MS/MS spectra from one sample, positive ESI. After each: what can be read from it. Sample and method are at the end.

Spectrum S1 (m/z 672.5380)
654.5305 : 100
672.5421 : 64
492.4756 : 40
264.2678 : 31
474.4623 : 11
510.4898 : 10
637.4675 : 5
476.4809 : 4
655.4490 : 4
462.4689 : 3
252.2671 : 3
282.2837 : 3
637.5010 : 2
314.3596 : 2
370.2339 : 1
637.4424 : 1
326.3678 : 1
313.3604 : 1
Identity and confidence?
Fragments are those of a hexosylceramide. Mass fits HexCer 18:1;O2/14:0, C38H73NO8, as [M+H]+. Retention time: 5.5 min.
Peaks: 672.5421 C38H74NO8+ precursor; 654.5305 C38H72NO7+ (H2O lost); 510.4898 C32H64NO3+; 492.4756 C32H62NO2+; 264.2678 C18H34N+

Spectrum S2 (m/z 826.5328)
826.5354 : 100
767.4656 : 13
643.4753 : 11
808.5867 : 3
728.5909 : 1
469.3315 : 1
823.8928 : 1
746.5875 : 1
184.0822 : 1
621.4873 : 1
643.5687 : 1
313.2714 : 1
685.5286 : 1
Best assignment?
Likely formula C46H78NO8P ([M+Na]+, ion C46H78NNaO8P+). Class: Glycerophospholipids. (p = 0.96). Retention time: 5.5 min.
Peaks: 826.5354 C46H78NNaO8P+ precursor; 767.4656 C43H69NaO8P+ (C3H9N lost); 313.2714 C19H37O3+

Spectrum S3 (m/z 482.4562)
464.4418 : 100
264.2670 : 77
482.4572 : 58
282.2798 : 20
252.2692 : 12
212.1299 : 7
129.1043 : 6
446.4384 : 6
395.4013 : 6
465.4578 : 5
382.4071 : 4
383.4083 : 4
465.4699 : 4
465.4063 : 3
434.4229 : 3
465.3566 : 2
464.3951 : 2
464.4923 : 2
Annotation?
Lipid: Cer 18:1;O2/12:0 (C30H59NO3, [M+H]+). Retention time: 5.5 min.
Peaks: 482.4572 C30H60NO3+ precursor; 446.4384 C30H56NO+ (2 H2O lost); 382.4071 C25H52NO+; 282.2798 C18H36NO+; 264.2670 C18H34N+; 252.2692 C17H34N+

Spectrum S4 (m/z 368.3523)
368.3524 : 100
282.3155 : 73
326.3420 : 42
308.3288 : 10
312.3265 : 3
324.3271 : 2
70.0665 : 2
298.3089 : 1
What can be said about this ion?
The ion is C23H46NO2+. (p = 0.98). Retention time: 5.5 min.
Peaks: 368.3524 C23H46NO2+ precursor; 326.3420 C21H44NO+ (C2H2O lost); 312.3265 C20H42NO+ (C3H4O lost); 282.3155 C19H40N+ (C4H6O2 lost)

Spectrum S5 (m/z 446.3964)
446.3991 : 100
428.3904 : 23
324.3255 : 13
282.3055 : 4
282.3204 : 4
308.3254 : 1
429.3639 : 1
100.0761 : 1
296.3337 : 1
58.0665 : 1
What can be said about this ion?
The ion is C29H52NO2+. (p = 0.99). Retention time: 5.8 min.
Peaks: 446.3991 C29H52NO2+ precursor; 428.3904 C29H50NO+ (H2O lost); 324.3255 C21H42NO+; 296.3337 C20H42N+; 100.0761 C5H10NO+

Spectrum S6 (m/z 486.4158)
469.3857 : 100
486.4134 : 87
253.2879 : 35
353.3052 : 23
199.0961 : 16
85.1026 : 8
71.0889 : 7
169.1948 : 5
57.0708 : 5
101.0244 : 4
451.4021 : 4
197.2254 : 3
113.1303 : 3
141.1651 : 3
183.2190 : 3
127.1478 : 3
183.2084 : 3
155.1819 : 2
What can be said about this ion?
Likely formula C28H52O5 ([M+NH4]+, ion C28H56NO5+). (p = 0.97). Retention time: 5.8 min.
Peaks: 486.4134 C28H56NO5+ precursor; 469.3857 C28H53O5+ (NH3 lost); 353.3052 C22H41O3+; 253.2879 C18H37+; 199.0961 C10H15O4+; 169.1948 C12H25+; 101.0244 C4H5O3+; 57.0708 C4H9+

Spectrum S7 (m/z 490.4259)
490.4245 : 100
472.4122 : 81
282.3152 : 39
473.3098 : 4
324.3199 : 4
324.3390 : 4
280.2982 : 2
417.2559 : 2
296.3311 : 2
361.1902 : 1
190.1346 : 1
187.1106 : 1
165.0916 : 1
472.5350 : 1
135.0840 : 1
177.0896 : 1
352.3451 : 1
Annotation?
The ion is C31H56NO3+. (p = 0.98). Retention time: 5.8 min.
Peaks: 490.4245 C31H56NO3+ precursor; 472.4122 C31H54NO2+ (H2O lost); 282.3152 C19H40N+

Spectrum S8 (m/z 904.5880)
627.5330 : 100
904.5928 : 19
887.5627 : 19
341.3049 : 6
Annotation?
Likely formula C47H83O13P ([M+NH4]+, ion C47H87NO13P+). Class: Glycerophospholipids. (p = 0.99). Retention time: 5.9 min.
Peaks: 904.5928 C47H87NO13P+ precursor; 887.5627 C47H84O13P+ (NH3 lost); 627.5330 C41H71O4+; 341.3049 C21H41O3+

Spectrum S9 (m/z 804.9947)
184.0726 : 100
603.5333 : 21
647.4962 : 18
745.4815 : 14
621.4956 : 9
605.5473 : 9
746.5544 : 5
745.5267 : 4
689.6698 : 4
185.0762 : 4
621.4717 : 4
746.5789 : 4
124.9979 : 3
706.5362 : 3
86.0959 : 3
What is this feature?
No annotation. Retention time: 5.9 min.

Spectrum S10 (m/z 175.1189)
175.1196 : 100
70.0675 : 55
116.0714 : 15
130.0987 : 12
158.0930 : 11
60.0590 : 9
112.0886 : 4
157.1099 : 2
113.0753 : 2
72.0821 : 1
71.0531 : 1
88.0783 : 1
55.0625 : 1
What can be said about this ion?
[M+H]+, C6H14N4O2, N=C(N)NCCCC(N)C(=O)O, Arginine [level 2]. (Organic acids and derivatives > Carboxylic acids and derivatives). Retention time: 6.0 min.
Peaks: 175.1196 C6H15N4O2+ precursor; 158.0930 C6H12N3O2+ (NH3 lost); 130.0987 C5H12N3O+ (CH3NO lost); 116.0714 C5H10NO2+ (CH5N3 lost); 72.0821 C4H10N+

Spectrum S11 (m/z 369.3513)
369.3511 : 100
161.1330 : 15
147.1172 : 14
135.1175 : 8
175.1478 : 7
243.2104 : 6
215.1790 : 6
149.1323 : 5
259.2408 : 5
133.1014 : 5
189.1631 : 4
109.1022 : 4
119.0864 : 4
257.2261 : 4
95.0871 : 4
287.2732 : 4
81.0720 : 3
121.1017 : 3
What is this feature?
The ion is C27H45+. Class: Steroids and steroid derivatives. (p = 1.00). Retention time: 6.0 min.
Peaks: 369.3511 C27H45+ precursor; 287.2732 C21H35+ (C6H10 lost); 259.2408 C19H31+; 257.2261 C19H29+; 243.2104 C18H27+; 215.1790 C16H23+; 189.1631 C14H21+; 175.1478 C13H19+; 161.1330 C12H17+; 149.1323 C11H17+; 147.1172 C11H15+; 135.1175 C10H15+; 133.1014 C10H13+; 121.1017 C9H13+; 119.0864 C9H11+; 109.1022 C8H13+

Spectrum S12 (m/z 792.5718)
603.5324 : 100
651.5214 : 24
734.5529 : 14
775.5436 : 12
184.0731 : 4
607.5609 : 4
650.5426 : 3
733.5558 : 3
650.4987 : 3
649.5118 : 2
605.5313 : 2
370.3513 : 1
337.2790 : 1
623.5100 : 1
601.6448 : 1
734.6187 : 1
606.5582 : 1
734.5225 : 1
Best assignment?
[M+NH4]+ of PG 36:2, C42H79O10P (rule-based lipid annotation). Retention time: 6.1 min.
Peaks: 775.5436 C42H80O10P+ (NH3 lost); 651.5214 C39H71O7+; 603.5324 C39H71O4+

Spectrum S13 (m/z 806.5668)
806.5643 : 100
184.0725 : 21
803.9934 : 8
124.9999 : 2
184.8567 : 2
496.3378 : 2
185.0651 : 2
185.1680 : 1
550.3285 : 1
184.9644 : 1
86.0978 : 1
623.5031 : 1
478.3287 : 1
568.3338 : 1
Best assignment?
Level 3: PC 38:6 | C46H80NO8P | [M+H]+. Retention time: 6.1 min.
Peaks: 806.5643 C46H81NO8P+ precursor; 550.3285 C30H49NO6P+; 496.3378 C24H51NO7P+; 184.0725 C5H15NO4P+; 124.9999 C2H6O4P+; 86.0978 C5H12N+

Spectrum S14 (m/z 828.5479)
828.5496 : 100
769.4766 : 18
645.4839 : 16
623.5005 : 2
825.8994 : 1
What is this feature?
Likely formula C46H80NO8P ([M+Na]+, ion C46H80NNaO8P+). Class: Glycerophospholipids. (p = 0.92). Retention time: 6.1 min.
Peaks: 828.5496 C46H80NNaO8P+ precursor; 769.4766 C43H71NaO8P+ (C3H9N lost)

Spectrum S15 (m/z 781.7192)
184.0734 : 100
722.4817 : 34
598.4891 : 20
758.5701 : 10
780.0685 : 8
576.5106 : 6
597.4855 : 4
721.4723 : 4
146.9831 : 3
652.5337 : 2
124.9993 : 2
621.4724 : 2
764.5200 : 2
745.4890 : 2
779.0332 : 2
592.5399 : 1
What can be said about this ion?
Unassigned. Retention time: 6.2 min.

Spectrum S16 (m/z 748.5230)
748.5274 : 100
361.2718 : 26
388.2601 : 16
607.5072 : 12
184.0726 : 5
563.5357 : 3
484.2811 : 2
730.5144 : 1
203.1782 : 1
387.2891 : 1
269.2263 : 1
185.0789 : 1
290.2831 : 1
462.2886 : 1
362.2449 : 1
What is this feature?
The ion is C43H75NO7P+. Class: Glycerophospholipids. (p = 1.00). Retention time: 6.3 min.
Peaks: 748.5274 C43H75NO7P+ precursor; 730.5144 C43H73NO6P+ (H2O lost); 484.2811 C25H43NO6P+; 388.2601 C20H39NO4P+; 361.2718 C23H37O3+; 203.1782 C15H23+; 184.0726 C5H15NO4P+

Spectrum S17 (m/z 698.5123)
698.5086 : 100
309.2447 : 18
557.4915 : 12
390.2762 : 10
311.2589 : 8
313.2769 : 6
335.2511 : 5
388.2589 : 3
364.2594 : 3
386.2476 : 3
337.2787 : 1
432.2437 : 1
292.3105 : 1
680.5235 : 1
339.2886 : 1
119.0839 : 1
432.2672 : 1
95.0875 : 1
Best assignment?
Likely formula C39H72NO7P ([M+H]+, ion C39H73NO7P+). Class: Glycerophospholipids. (p = 0.97). Retention time: 6.4 min.
Peaks: 698.5086 C39H73NO7P+ precursor; 557.4915 C37H65O3+; 390.2762 C20H41NO4P+; 388.2589 C20H39NO4P+; 386.2476 C20H37NO4P+; 364.2594 C18H39NO4P+; 311.2589 C19H35O3+

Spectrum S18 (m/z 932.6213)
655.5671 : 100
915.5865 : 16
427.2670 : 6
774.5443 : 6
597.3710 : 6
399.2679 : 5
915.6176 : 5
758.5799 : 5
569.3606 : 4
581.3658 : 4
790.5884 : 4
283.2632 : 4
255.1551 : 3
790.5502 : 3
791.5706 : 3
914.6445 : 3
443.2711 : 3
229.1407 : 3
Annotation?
PI 40:4, C49H87O13P, [M+NH4]+; phosphatidylinositol by its class-specific fragments. Sum composition; the individual chains are not resolved. Retention time: 6.4 min.
Peaks: 774.5443 C38H81NO12P+; 655.5671 C43H75O4+; 569.3606 C31H54O7P+

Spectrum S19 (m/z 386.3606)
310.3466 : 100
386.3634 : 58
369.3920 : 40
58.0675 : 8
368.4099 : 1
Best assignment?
The ion is C23H48NO3+. (p = 0.98). Retention time: 6.4 min.
Peaks: 386.3634 C23H48NO3+ precursor; 310.3466 C21H44N+ (C2H4O3 lost)

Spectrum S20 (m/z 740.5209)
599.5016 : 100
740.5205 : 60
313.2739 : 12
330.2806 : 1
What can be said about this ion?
The ion is C41H75NO8P+. Class: Glycerophospholipids. (p = 1.00). Retention time: 6.4 min.
Peaks: 740.5205 C41H75NO8P+ precursor; 599.5016 C39H67O4+; 313.2739 C19H37O3+

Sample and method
Source: Mus musculus
Study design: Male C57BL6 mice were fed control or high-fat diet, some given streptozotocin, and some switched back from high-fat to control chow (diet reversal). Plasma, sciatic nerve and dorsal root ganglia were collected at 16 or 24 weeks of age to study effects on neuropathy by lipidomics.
Strain: C57BL/6
Material: dorsal root ganglia
Time: 16 weeks of age
Treatment: high-fat diet plus streptozotocin
Data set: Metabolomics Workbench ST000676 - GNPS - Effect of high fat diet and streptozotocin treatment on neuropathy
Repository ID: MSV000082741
